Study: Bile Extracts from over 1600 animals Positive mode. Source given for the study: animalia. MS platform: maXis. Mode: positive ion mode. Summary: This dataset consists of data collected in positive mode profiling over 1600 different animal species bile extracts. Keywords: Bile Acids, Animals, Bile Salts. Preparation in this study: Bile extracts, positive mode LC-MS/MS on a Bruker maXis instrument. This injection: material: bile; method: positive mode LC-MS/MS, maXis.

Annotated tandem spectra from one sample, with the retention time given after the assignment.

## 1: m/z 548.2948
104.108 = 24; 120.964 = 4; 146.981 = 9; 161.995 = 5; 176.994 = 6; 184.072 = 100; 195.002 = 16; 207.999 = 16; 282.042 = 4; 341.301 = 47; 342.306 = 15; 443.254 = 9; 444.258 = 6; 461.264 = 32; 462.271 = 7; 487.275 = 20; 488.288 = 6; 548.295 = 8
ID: Fragment formulas: 487.275 C23H45NaO7P+, 195.002 C3H9NaO6P+, 161.995 C4H5NO4P+, 146.981 C2H5NaO4P+. Composition C24H48NNaO9P+; not identified further. Likely class: Glycerophospholipids. It comes off at 6.56 min.

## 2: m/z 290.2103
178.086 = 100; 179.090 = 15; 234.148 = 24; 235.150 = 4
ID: Fragment formulas: 234.148 C14H20NO2+, 178.086 C10H12NO2+. Composition C18H28NO2+; not identified further. It comes off at 5.68 min.

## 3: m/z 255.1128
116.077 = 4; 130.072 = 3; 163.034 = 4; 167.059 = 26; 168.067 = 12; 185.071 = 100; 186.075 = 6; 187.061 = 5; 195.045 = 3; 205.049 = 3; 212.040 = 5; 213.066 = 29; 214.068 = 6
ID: Assigned ions: 213.066 C12H9N2O2+, 185.071 C11H9N2O+. Ion C15H15N2O2+, likely [M+H]+ of C15H14N2O2; structure open. It comes off at 4.18 min.
Chance of each structure for C15H14N2O2 [M+H]+: propyl 9H-pyrido[3,4-b]indole-3-carboxylate, CCCOC(=O)c1cc2c(cn1)[nH]c1ccccc12 0.30; propan-2-yl 9H-pyrido[3,4-b]indole-3-carboxylate, CC(C)OC(=O)c1cc2c(cn1)[nH]c1ccccc12 0.17; propyl 9H-pyrido[3,4-b]indole-4-carboxylate, CCCOC(=O)c1cncc2[nH]c3ccccc3c12 0.04; propyl 9H-pyrido[3,4-b]indole-1-carboxylate, CCCOC(=O)c1nccc2c1[nH]c1ccccc12 0.03; none of these 0.46

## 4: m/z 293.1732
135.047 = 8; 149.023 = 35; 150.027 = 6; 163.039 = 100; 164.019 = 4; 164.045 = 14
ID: Assigned ions: 163.039 C9H7O3+, 149.023 C8H5O3+. Ion C17H25O4+, likely [M+H]+ of C17H24O4; structure open. Likely class: Benzene and substituted derivatives. It comes off at 6.69 min.

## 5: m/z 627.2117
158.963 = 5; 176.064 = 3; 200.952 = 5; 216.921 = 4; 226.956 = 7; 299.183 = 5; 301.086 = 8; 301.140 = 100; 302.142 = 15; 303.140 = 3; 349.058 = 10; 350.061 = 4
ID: Ion C33H34F3N2O5S+; neutral C33H33F3N2O5S, RDBE 17; structure open. It comes off at 11.73 min.

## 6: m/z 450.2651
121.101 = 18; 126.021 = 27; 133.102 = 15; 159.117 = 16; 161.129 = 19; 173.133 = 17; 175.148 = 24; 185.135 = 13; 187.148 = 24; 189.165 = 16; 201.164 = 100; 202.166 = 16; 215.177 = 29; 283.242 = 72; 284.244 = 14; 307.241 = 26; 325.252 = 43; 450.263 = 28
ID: Assigned ions: 325.252 C23H33O+, 283.242 C21H31+, 201.164 C15H21+. Composition C25H40NO4S+; not identified further. Likely class: Steroids and steroid derivatives. It comes off at 4.25 min.

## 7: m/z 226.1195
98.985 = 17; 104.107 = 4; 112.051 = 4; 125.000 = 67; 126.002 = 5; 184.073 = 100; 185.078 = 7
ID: Peaks explained: 184.073 C5H15NO4P+, 125.000 C2H6O4P+, 98.985 H4O4P+. Composition C8H21NO4P+; not identified further. It comes off at 0.32 min.

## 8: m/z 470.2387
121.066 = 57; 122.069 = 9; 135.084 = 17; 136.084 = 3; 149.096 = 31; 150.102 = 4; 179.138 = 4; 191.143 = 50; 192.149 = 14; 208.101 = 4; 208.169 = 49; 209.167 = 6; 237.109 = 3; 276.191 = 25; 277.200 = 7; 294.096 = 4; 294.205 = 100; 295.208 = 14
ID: Fragments: 294.205 C17H28NO3+, 208.169 C13H22NO+, 191.143 C13H19O+, 149.096 C10H13O+. Ion C23H36NO9+, likely [M+H]+ of C23H35NO9; structure open. It comes off at 4.09 min.
